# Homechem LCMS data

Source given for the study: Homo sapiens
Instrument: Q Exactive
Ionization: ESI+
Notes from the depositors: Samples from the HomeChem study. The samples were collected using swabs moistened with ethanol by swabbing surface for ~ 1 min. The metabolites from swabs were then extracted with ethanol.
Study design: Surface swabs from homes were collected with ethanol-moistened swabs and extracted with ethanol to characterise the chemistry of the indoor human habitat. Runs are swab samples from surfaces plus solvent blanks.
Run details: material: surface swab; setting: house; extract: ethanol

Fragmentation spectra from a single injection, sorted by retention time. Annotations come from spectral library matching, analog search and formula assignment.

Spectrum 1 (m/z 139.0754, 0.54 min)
79.0544,"20.5" C6H7+ (C2H4O2 lost);
83.0493,"26.0" C5H7O+ (C3H4O lost);
91.0542,"18.5" C7H7+ (CH4O2 lost);
93.0699,"63.7" C7H9+ (CH2O2 lost);
95.0491,"26.5" C6H7O+ (C2H4O lost);
97.0648,"82.2" C6H9O+ (C2H2O lost);
111.0441,"19.1" C6H7O2+ (C2H4 lost);
111.0804,"71.1" C7H11O+ (CO lost);
121.0647,"28.2" C8H9O+ (H2O lost);
139.0753,"100.0" C8H11O2+ (precursor)
Ion formula C8H11O2+; adduct and structure open. (p = 1.00)

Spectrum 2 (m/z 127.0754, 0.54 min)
79.0544,"18.5" C6H7+ (CH4O2 lost);
81.0337,"24.4" C5H5O+ (C2H6O lost);
81.0700,"66.4" C6H9+ (CH2O2 lost);
83.0493,"28.1" C5H7O+ (C2H4O lost);
85.0285,"100.0" C4H5O2+ (C3H6 lost);
85.0649,"16.3" C5H9O+ (C2H2O lost);
99.0805,"3.7";
109.0285,"19.4";
109.0648,"19.2" C7H9O+ (H2O lost);
127.0753,"41.1" C7H11O2+ (precursor)
Ion formula C7H11O2+; adduct and structure open. (p = 1.00)

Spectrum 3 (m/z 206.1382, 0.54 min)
76.0759,"100.0" C3H10NO+;
87.0438,"7.4";
102.0552,"29.1" C4H8NO2+;
103.0752,"11.2" C5H11O2+;
160.1119,"15.1";
170.1181,"22.4" C9H16NO2+ (2 H2O lost);
178.0495,"23.0";
188.1069,"20.9";
188.1280,"50.9" C9H18NO3+ (H2O lost);
206.1385,"74.1" C9H20NO4+ (precursor)
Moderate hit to Dexpanthenol, CC(C)(CO)C(O)C(=O)NCCCO; C9H19NO4 as [M+H]+. The formula is firmer than the structure.

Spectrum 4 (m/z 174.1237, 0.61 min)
86.0601,"7.6" C4H8NO+ (C3H8N2O lost);
87.0441,"66.6" C4H7O2+ (C3H9N3 lost);
115.0753,"100.0" C6H11O2+ (CH5N3 lost);
128.0817,"6.9" C5H10N3O+ (C2H6O lost);
132.1017,"6.1" C6H14NO2+ (CH2N2 lost);
146.0925,"3.1";
157.0968,"2.8";
174.1237,"79.8" C7H16N3O2+ (precursor)
C7H16N3O2+; most likely C7H15N3O2 as [M+H]+. No structure assigned. Class: Carboxylic acids and derivatives. (p = 0.99).
Possible structures for C7H15N3O2 [M+H]+ (probability): ethyl 4-(diaminomethylideneamino)butanoate, CCOC(=O)CCCNC(=N)N (in silico): 17%; not listed: 83%

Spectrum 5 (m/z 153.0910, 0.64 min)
79.0543,"16.7" C6H7+ (C3H6O2 lost);
93.0699,"27.8" C7H9+ (C2H4O2 lost);
95.0491,"50.1" C6H7O+ (C3H6O lost);
107.0855,"19.3" C8H11+ (CH2O2 lost);
109.0648,"24.4" C7H9O+ (C2H4O lost);
111.0442,"14.5" C6H7O2+ (C3H6 lost);
111.0804,"95.5" C7H11O+ (C2H2O lost);
125.0596,"15.0" C7H9O2+ (C2H4 lost);
135.0804,"20.9" C9H11O+ (H2O lost);
153.0910,"100.0" C9H13O2+ (precursor)
Ion formula C9H13O2+; adduct and structure open. (p = 1.00)
